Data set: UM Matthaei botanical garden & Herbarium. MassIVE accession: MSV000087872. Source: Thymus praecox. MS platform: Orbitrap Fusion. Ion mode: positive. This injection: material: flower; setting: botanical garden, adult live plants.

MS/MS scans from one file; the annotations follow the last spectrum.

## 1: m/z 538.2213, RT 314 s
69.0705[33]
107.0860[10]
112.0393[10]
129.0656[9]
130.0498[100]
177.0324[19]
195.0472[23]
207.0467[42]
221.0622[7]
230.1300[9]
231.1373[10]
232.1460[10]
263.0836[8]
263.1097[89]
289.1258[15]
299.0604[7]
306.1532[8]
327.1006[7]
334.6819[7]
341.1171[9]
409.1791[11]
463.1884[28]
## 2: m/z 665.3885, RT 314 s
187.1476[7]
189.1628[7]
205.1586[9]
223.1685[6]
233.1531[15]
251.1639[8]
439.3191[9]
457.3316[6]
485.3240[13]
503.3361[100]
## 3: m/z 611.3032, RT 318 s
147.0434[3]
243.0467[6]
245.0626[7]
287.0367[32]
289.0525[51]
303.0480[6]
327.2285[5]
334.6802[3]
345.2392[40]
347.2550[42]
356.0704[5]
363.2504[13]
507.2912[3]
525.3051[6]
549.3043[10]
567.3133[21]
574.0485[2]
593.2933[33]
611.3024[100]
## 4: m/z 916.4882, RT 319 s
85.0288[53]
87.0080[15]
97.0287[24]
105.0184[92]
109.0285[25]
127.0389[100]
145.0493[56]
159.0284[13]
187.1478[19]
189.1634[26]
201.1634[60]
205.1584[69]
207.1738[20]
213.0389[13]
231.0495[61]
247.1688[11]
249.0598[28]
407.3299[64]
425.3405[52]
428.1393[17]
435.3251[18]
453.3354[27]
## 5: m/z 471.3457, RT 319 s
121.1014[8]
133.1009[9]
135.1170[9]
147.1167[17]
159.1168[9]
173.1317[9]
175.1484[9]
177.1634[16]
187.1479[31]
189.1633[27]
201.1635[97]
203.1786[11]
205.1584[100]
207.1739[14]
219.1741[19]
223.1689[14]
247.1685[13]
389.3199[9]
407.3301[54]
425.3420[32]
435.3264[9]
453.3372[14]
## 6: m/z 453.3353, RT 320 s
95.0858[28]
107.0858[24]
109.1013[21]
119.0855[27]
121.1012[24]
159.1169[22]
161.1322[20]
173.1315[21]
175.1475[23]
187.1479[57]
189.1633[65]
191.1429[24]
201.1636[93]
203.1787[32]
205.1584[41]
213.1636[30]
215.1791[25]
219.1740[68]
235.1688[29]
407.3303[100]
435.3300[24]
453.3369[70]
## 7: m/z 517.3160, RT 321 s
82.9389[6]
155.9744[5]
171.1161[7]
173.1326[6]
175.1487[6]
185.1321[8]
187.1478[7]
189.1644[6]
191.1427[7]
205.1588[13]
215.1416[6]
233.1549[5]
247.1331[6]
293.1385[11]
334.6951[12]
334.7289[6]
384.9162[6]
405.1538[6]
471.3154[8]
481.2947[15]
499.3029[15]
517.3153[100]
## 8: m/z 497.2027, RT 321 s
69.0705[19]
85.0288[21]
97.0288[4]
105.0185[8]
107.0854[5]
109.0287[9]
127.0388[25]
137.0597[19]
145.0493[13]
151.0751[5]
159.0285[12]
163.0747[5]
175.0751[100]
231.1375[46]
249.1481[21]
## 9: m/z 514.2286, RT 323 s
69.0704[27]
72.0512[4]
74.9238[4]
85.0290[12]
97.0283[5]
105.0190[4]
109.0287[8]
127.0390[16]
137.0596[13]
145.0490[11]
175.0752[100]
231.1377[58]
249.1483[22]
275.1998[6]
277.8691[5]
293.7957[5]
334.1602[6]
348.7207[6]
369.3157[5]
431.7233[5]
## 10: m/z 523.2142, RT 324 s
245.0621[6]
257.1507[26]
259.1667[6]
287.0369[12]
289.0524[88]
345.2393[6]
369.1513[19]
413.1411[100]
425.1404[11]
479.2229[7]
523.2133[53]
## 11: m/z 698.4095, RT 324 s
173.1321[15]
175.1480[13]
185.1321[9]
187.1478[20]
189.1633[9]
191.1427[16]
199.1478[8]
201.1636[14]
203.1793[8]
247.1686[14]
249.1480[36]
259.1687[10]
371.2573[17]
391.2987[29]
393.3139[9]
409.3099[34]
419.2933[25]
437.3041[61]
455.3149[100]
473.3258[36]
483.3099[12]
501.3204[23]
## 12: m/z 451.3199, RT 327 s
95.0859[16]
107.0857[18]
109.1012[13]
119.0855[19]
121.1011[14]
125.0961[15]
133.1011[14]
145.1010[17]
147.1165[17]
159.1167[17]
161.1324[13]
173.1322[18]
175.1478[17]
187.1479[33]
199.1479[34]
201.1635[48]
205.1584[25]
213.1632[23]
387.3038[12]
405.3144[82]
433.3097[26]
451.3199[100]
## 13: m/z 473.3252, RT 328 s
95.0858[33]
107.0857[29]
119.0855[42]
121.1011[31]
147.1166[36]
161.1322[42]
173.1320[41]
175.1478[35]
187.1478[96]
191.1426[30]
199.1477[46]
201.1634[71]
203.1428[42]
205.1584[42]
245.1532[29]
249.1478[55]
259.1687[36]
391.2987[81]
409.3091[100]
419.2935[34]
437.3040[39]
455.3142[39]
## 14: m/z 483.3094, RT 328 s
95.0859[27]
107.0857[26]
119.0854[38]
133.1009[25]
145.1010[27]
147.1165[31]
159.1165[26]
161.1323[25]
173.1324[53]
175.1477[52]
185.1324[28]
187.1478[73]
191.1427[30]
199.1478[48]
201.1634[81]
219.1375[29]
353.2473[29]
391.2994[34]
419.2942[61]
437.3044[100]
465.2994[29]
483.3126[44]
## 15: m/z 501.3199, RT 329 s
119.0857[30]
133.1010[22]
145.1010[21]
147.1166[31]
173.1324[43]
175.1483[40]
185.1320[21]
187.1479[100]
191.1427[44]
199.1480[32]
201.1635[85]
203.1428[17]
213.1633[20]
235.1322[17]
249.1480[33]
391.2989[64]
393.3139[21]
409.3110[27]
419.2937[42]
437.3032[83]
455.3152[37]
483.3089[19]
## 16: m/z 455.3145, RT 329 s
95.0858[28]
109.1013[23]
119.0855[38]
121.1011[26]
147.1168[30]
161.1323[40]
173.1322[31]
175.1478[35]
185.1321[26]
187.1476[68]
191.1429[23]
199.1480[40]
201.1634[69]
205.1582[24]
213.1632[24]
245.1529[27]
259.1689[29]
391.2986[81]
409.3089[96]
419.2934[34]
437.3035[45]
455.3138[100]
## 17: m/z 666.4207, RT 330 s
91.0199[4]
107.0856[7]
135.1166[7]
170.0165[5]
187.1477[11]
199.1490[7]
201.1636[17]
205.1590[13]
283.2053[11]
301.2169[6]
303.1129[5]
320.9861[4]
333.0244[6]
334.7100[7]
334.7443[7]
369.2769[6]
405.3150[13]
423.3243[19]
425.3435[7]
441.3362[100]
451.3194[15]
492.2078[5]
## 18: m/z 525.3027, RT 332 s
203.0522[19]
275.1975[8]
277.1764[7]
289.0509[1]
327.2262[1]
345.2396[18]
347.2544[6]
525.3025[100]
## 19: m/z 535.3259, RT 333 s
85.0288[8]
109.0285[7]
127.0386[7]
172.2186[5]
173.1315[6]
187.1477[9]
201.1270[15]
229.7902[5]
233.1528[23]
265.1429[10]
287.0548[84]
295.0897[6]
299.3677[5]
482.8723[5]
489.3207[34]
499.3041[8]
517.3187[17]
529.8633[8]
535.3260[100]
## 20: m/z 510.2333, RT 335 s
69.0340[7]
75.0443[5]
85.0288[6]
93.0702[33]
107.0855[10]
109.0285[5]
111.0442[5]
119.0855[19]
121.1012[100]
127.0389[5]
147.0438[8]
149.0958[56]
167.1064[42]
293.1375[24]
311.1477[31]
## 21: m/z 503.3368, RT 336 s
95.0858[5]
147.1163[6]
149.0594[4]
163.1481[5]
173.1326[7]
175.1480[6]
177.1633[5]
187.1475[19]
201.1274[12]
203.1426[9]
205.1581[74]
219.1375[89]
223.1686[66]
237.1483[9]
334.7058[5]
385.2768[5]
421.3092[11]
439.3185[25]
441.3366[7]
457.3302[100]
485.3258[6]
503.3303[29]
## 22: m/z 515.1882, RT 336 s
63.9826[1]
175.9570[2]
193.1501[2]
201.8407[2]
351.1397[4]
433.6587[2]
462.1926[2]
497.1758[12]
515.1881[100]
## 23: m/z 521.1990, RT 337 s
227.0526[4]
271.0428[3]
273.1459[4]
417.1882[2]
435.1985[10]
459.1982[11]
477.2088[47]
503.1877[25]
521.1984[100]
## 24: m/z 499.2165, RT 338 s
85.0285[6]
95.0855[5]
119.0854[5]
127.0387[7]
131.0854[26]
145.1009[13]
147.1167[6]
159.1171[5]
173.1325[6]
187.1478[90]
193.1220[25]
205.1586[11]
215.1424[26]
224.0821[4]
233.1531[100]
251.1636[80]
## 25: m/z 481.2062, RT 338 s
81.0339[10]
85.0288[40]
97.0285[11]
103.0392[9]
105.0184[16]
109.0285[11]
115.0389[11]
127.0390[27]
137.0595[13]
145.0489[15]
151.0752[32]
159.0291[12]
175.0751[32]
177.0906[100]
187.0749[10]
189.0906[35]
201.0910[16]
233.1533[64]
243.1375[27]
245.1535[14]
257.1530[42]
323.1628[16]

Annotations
1 (538.2213): Ion C25H36N3O8S+, likely [M+H]+ of C25H35N3O8S; structure open. Likely class: Carboxylic acids and derivatives.
Fragment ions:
69.0705 C5H9+
107.0860 C8H11+
112.0393 C5H6NO2+
129.0656 C5H9N2O2+
130.0498 C5H8NO3+
195.0472 C10H11O2S+
207.0467 C11H11O2S+
221.0622 C12H13O2S+
231.1373 C15H19O2+
232.1460 C15H20O2+•
263.0836 C13H15N2O2S+
263.1097 C15H19O2S+
289.1258 C17H21O2S+
409.1791 C20H29N2O5S+
463.1884 C23H31N2O6S+
2 (665.3885): Ion C36H57O11+, likely [M+H]+ of C36H56O11; structure open. Likely class: Prenol lipids.
Fragment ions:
187.1476 C14H19+
189.1628 C14H21+
205.1586 C14H21O+
223.1685 C14H23O2+
233.1531 C15H21O2+
251.1639 C15H23O3+
439.3191 C29H43O3+
457.3316 C29H45O4+
485.3240 C30H45O5+
503.3361 C30H47O6+
3 (611.3032): Ion C29H48NaO12+, likely [M+Na]+ of C29H48O12; structure open. Likely class: Prenol lipids. Confidence 0.96.
Fragment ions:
147.0434 C9H7O2+
243.0467 C8H12NaO7+
245.0626 C8H14NaO7+
287.0367 C9H12NaO9+
289.0525 C9H14NaO9+
327.2285 C20H32NaO2+
345.2392 C20H34NaO3+
347.2550 C20H36NaO3+
363.2504 C20H36NaO4+
507.2912 C26H44NaO8+
549.3043 C28H46NaO9+
567.3133 C28H48NaO10+
593.2933 C29H46NaO11+
611.3024 precursor
4 (916.4882): Ion C45H74NO18+, likely [M+NH4]+ of C45H70O18; structure open.
Fragment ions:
85.0288 C4H5O2+
87.0080 C3H3O3+
97.0287 C5H5O2+
105.0184 C3H5O4+
109.0285 C6H5O2+
127.0389 C6H7O3+
145.0493 C6H9O4+
159.0284 C6H7O5+
187.1478 C14H19+
189.1634 C14H21+
201.1634 C15H21+
205.1584 C14H21O+
207.1738 C14H23O+
213.0389 C9H9O6+
231.0495 C9H11O7+
247.1688 C16H23O2+
249.0598 C9H13O8+
407.3299 C29H43O+
425.3405 C29H45O2+
428.1393 C15H26NO13+
435.3251 C30H43O2+
453.3354 C30H45O3+
5 (471.3457): Ion formula C30H47O4+; adduct and structure open. Likely class: Prenol lipids.
Fragment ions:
121.1014 C9H13+
133.1009 C10H13+
135.1170 C10H15+
147.1167 C11H15+
159.1168 C12H15+
173.1317 C13H17+
175.1484 C13H19+
177.1634 C13H21+
187.1479 C14H19+
189.1633 C14H21+
201.1635 C15H21+
203.1786 C15H23+
205.1584 C14H21O+
207.1739 C14H23O+
219.1741 C15H23O+
223.1689 C14H23O2+
247.1685 C16H23O2+
389.3199 C29H41+
407.3301 C29H43O+
425.3420 C29H45O2+
435.3264 C30H43O2+
453.3372 C30H45O3+
6 (453.3353): Ion formula C30H45O3+; adduct and structure open. Likely class: Prenol lipids. Confidence 1.00.
Fragment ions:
95.0858 C7H11+
107.0858 C8H11+
109.1013 C8H13+
119.0855 C9H11+
121.1012 C9H13+
159.1169 C12H15+
161.1322 C12H17+
173.1315 C13H17+
175.1475 C13H19+
187.1479 C14H19+
189.1633 C14H21+
191.1429 C13H19O+
201.1636 C15H21+
203.1787 C15H23+
205.1584 C14H21O+
213.1636 C16H21+
215.1791 C16H23+
219.1740 C15H23O+
235.1688 C15H23O2+
407.3303 C29H43O+
453.3369 precursor
7 (517.3160): Ion formula C30H45O7+; adduct and structure open. Confidence 0.99.
Fragment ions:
171.1161 C13H15+
173.1326 C13H17+
175.1487 C13H19+
185.1321 C14H17+
187.1478 C14H19+
189.1644 C14H21+
191.1427 C13H19O+
205.1588 C14H21O+
247.1331 C15H19O3+
293.1385 C16H21O5+
481.2947 C30H41O5+
499.3029 C30H43O6+
517.3153 precursor
8 (497.2027): Ion formula C24H33O11+; adduct and structure open. Confidence 0.97.
Fragment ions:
69.0705 C5H9+
85.0288 C4H5O2+
97.0288 C5H5O2+
105.0185 C3H5O4+
107.0854 C8H11+
109.0287 C6H5O2+
127.0388 C6H7O3+
137.0597 C8H9O2+
145.0493 C6H9O4+
151.0751 C9H11O2+
159.0285 C6H7O5+
163.0747 C10H11O2+
175.0751 C11H11O2+
231.1375 C15H19O2+
249.1481 C15H21O3+
9 (514.2286): Ion C24H36NO11+, likely [M+NH4]+ of C24H32O11; structure open.
Fragment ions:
69.0704 C5H9+
85.0290 C4H5O2+
97.0283 C5H5O2+
105.0190 C3H5O4+
109.0287 C6H5O2+
127.0390 C6H7O3+
137.0596 C8H9O2+
145.0490 C6H9O4+
175.0752 C11H11O2+
231.1377 C15H19O2+
249.1483 C15H21O3+
275.1998 C18H27O2+
10 (523.2142): Ion C24H36NaO11+, likely [M+Na]+ of C24H36O11; structure open.
Fragment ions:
245.0621 C8H14NaO7+
257.1507 C15H22NaO2+
259.1667 C15H24NaO2+
287.0369 C9H12NaO9+
289.0524 C9H14NaO9+
345.2393 C20H34NaO3+
369.1513 C16H26NaO8+
413.1411 C17H26NaO10+
425.1404 C18H26NaO10+
479.2229 C23H36NaO9+
523.2133 precursor
11 (698.4095): Ion C36H60NO12+, likely [M+NH4]+ of C36H56O12; structure open. Likely class: Prenol lipids. Confidence 1.00.
Fragment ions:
173.1321 C13H17+
175.1480 C13H19+
185.1321 C14H17+
187.1478 C14H19+
189.1633 C14H21+
191.1427 C13H19O+
199.1478 C15H19+
201.1636 C15H21+
203.1793 C15H23+
247.1686 C16H23O2+
249.1480 C15H21O3+
259.1687 C17H23O2+
371.2573 C24H35O3+
393.3139 C28H41O+
409.3099 C28H41O2+
455.3149 C29H43O4+
473.3258 C29H45O5+
501.3204 C30H45O6+
Possible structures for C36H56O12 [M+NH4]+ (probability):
Suavissimoside R1, CC1CCC2(C(=O)OC3OC(CO)C(O)C(O)C3O)CCC3(C)C(=CCC4C5(C)CC(O)C(O)C(C)(C(=O)O)C5CCC43C)C2C1(C)O, p=0.09
CC1(C)CCC2(C(=O)OC3OC(CO)C(O)C(O)C3O)CCC3(C)C(=CCC4C5(C)CC(O)C(O)C(C)(OC=O)C5CCC43C)C2C1O, p=0.04
something else, p=0.87
12 (451.3199): Ion formula C30H43O3+; adduct and structure open. Likely class: Prenol lipids. Confidence 1.00.
Fragment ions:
95.0859 C7H11+
107.0857 C8H11+
109.1012 C8H13+
119.0855 C9H11+
121.1011 C9H13+
125.0961 C8H13O+
133.1011 C10H13+
145.1010 C11H13+
147.1165 C11H15+
159.1167 C12H15+
161.1324 C12H17+
173.1322 C13H17+
175.1478 C13H19+
187.1479 C14H19+
199.1479 C15H19+
201.1635 C15H21+
205.1584 C14H21O+
213.1632 C16H21+
387.3038 C29H39+
405.3144 C29H41O+
433.3097 C30H41O2+
451.3199 precursor
13 (473.3252): Ion formula C29H45O5+; adduct and structure open. Likely class: Prenol lipids. Possibly an in-source product of 11.
Fragment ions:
95.0858 C7H11+
107.0857 C8H11+
119.0855 C9H11+
121.1011 C9H13+
147.1166 C11H15+
161.1322 C12H17+
173.1320 C13H17+
175.1478 C13H19+
187.1478 C14H19+
191.1426 C13H19O+
199.1477 C15H19+
201.1634 C15H21+
203.1428 C14H19O+
205.1584 C14H21O+
245.1532 C16H21O2+
249.1478 C15H21O3+
259.1687 C17H23O2+
391.2987 C28H39O+
409.3091 C28H41O2+
419.2935 C29H39O2+
437.3040 C29H41O3+
455.3142 C29H43O4+
14 (483.3094): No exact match. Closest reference: Dysolenticin B, CC(C)=CC1C=C(C2CCC3(C)C4=CCC5C(C)(C)C(=O)CCC5(C)C4CCC23C)C(=O)O1 ([M+H]+ 451.3207), shifted by +31.9898 (+O2). Likely C30H42O5, observed as [M+H]+. The scaffold is a hypothesis. Co-elutes with 15, which gives this ion as a fragment: possibly formed in the source.
Fragment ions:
107.0857 C8H11+
119.0854 C9H11+
133.1009 C10H13+
145.1010 C11H13+
147.1165 C11H15+
159.1165 C12H15+
161.1323 C12H17+
173.1324 C13H17+
175.1477 C13H19+
185.1324 C14H17+
187.1478 C14H19+
199.1478 C15H19+
201.1634 C15H21+
219.1375 C14H19O2+
353.2473 C24H33O2+
419.2942 C29H39O2+
437.3044 C29H41O3+
465.2994 C30H41O4+
483.3126 precursor
15 (501.3199): Ion formula C30H45O6+; adduct and structure open. Likely class: Prenol lipids. Confidence 1.00.
Fragment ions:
119.0857 C9H11+
133.1010 C10H13+
145.1010 C11H13+
147.1166 C11H15+
173.1324 C13H17+
175.1483 C13H19+
185.1320 C14H17+
187.1479 C14H19+
191.1427 C13H19O+
199.1480 C15H19+
201.1635 C15H21+
203.1428 C14H19O+
213.1633 C16H21+
235.1322 C14H19O3+
249.1480 C15H21O3+
391.2989 C28H39O+
393.3139 C28H41O+
409.3110 C28H41O2+
419.2937 C29H39O2+
437.3032 C29H41O3+
455.3152 C29H43O4+
483.3089 C30H43O5+
16 (455.3145): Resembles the [M+H]+ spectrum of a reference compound (C=C(C)C1CCC2(C(=O)O)CCC3(C)C(CCC4C5(C)CCC(=O)C(C)(C)C5C(O)CC43C)C12, m/z 471.3469); the precursor differs by -CH4. That gives C29H42O4 ([M+H]+). The link is tentative. Co-elutes with 13, which gives this ion as a fragment: possibly formed in the source.
Fragment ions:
95.0858 C7H11+
109.1013 C8H13+
119.0855 C9H11+
121.1011 C9H13+
147.1168 C11H15+
161.1323 C12H17+
173.1322 C13H17+
175.1478 C13H19+
185.1321 C14H17+
187.1476 C14H19+
199.1480 C15H19+
201.1634 C15H21+
205.1582 C14H21O+
213.1632 C16H21+
391.2986 C28H39O+
419.2934 C29H39O2+
437.3035 C29H41O3+
455.3138 precursor
17 (666.4207): Ion C36H60NO10+, likely [M+NH4]+ of C36H56O10; structure open. Likely class: Prenol lipids. Confidence 0.96.
Fragment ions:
107.0856 C8H11+
135.1166 C10H15+
187.1477 C14H19+
201.1636 C15H21+
205.1590 C14H21O+
283.2053 C20H27O+
301.2169 C20H29O2+
369.2769 C25H37O2+
423.3243 C29H43O2+
441.3362 C29H45O3+
18 (525.3027): Ion C26H46NaO9+, likely [M+Na]+ of C26H46O9; structure open. Likely class: Prenol lipids.
Fragment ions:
203.0522 C6H12NaO6+
275.1975 C16H28NaO2+
277.1764 C15H26NaO3+
345.2396 C20H34NaO3+
347.2544 C20H36NaO3+
525.3025 precursor
19 (535.3259): Tentative composition C30H47O8+.
Fragment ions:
85.0288 C4H5O2+
109.0285 C6H5O2+
127.0386 C6H7O3+
173.1315 C13H17+
187.1477 C14H19+
201.1270 C14H17O+
233.1528 C15H21O2+
265.1429 C15H21O4+
287.0548 C15H11O6+
489.3207 C29H45O6+
499.3041 C30H43O6+
535.3260 precursor
20 (510.2333): Ion C25H36NO10+, likely [M+NH4]+ of C25H32O10; structure open.
Fragment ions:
69.0340 C4H5O+
75.0443 C3H7O2+
85.0288 C4H5O2+
93.0702 C7H9+
107.0855 C8H11+
109.0285 C6H5O2+
111.0442 C6H7O2+
119.0855 C9H11+
121.1012 C9H13+
127.0389 C6H7O3+
147.0438 C9H7O2+
149.0958 C10H13O+
167.1064 C10H15O2+
293.1375 C16H21O5+
311.1477 C16H23O6+
21 (503.3368): Ion formula C30H47O6+; adduct and structure open. Confidence 0.93.
Fragment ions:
95.0858 C7H11+
147.1163 C11H15+
149.0594 C9H9O2+
163.1481 C12H19+
173.1326 C13H17+
175.1480 C13H19+
177.1633 C13H21+
187.1475 C14H19+
201.1274 C14H17O+
203.1426 C14H19O+
205.1581 C14H21O+
219.1375 C14H19O2+
223.1686 C14H23O2+
237.1483 C14H21O3+
421.3092 C29H41O2+
439.3185 C29H43O3+
441.3366 C29H45O3+
457.3302 C29H45O4+
485.3258 C30H45O5+
503.3303 precursor
22 (515.1882): Ion C25H32NaO10+, likely [M+Na]+ of C25H32O10; structure open. This ion alone may not settle the call.
Fragment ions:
351.1397 C16H24NaO7+
497.1758 C25H30NaO9+
515.1881 precursor
23 (521.1990): Ion C24H34NaO11+, likely [M+Na]+ of C24H34O11; structure open. Likely class: Prenol lipids. Confidence 0.94.
Fragment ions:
227.0526 C8H12NaO6+
271.0428 C9H12NaO8+
273.1459 C15H22NaO3+
417.1882 C21H30NaO7+
435.1985 C21H32NaO8+
459.1982 C23H32NaO8+
477.2088 C23H34NaO9+
503.1877 C24H32NaO10+
521.1984 precursor
24 (499.2165): Ion formula C24H35O11+; adduct and structure open.
Fragment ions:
85.0285 C4H5O2+
95.0855 C7H11+
119.0854 C9H11+
127.0387 C6H7O3+
131.0854 C10H11+
145.1009 C11H13+
147.1167 C11H15+
159.1171 C12H15+
173.1325 C13H17+
187.1478 C14H19+
193.1220 C12H17O2+
205.1586 C14H21O+
215.1424 C15H19O+
233.1531 C15H21O2+
251.1636 C15H23O3+
25 (481.2062): Ion C24H33O10+, likely [M+H]+ of C24H32O10; structure open. Confidence 0.92.
Fragment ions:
81.0339 C5H5O+
85.0288 C4H5O2+
97.0285 C5H5O2+
103.0392 C4H7O3+
105.0184 C3H5O4+
109.0285 C6H5O2+
115.0389 C5H7O3+
127.0390 C6H7O3+
137.0595 C8H9O2+
145.0489 C6H9O4+
151.0752 C9H11O2+
159.0291 C6H7O5+
175.0751 C11H11O2+
177.0906 C11H13O2+
187.0749 C12H11O2+
189.0906 C12H13O2+
201.0910 C13H13O2+
233.1533 C15H21O2+
243.1375 C16H19O2+
245.1535 C16H21O2+
257.1530 C17H21O2+
323.1628 C21H23O3+
